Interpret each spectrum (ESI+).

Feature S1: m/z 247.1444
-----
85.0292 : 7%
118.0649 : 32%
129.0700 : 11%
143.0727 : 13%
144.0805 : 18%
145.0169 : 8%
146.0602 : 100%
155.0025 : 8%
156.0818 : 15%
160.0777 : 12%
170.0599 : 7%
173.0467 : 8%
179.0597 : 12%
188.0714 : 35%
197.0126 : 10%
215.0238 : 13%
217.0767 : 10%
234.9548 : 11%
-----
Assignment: Main product ions: 188.0714 C11H10NO2+, 160.0777 C10H10NO+, 156.0818 C11H10N+, 146.0602 C9H8NO+, 144.0805 C10H10N+, 118.0649 C8H8N+. The ion is C14H19N2O2+. Likely class: Carboxylic acids and derivatives. Estimated probability 1.00. Observed at 84 s.

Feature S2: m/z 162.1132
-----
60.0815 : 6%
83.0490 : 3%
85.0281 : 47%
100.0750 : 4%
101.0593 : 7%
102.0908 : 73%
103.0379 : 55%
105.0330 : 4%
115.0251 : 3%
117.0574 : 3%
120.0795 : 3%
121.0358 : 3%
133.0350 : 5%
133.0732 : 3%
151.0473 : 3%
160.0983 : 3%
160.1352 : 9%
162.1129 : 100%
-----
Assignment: The ion is C7H16NO3+. Likely class: Organonitrogen compounds. Estimated probability 1.00. Observed at 17 s.

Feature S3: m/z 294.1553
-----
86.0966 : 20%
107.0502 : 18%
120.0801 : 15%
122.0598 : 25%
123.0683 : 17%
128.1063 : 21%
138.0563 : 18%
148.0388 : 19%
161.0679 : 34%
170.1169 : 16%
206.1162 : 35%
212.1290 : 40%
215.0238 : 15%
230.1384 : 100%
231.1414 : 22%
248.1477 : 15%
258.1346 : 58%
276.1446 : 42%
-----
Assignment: Fragment formulas: 276.1446 C12H22NO6+, 258.1346 C12H20NO5+, 230.1384 C11H20NO4+, 212.1290 C11H18NO3+. Likely formula C12H23NO7 ([M+H]+, ion C12H24NO7+). Estimated probability 0.98. Observed at 26 s.
Chance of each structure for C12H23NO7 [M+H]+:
  7% CC(C)CC(NC(C=O)C(O)C(O)C(O)CO)C(=O)O
  5% CCC(C)C(NC(C=O)C(O)C(O)C(O)CO)C(=O)O (in silico)
  5% CC(C)CC(NCC(=O)C(O)C(O)C(O)CO)C(=O)O
  3% CC(C)(C)C(N)C(=O)OCC(=O)C(O)C(O)C(O)CO
  80% other

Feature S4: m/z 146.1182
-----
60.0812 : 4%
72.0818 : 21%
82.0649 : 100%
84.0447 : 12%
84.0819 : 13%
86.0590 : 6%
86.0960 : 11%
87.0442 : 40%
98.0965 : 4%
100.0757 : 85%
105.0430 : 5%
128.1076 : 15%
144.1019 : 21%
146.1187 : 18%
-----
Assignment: The ion is C7H16NO2+. Estimated probability 0.99. Observed at 18 s.

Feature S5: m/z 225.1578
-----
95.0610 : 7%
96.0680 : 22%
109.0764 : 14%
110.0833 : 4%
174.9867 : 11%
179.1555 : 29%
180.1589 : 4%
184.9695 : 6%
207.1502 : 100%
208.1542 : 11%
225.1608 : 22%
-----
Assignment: Likely formula C12H20N2O2 ([M+H]+, ion C12H21N2O2+). Estimated probability 0.98. Observed at 162 s.
Chance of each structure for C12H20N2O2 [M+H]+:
  50% 8-(1-methylimidazol-2-yl)octanoic acid, Cn1ccnc1CCCCCCCC(=O)O
  50% other

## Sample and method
Sample origin: Homo sapiens
MS platform: impact
Sample metadata: method: C18 RP-UHPLC, positive mode, Bruker Maxis Impact; material: Urine
Title: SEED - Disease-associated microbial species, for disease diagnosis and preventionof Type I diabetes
Keywords: SEED Grants, GNPS, Metabolomics, Type 1 Diabetes
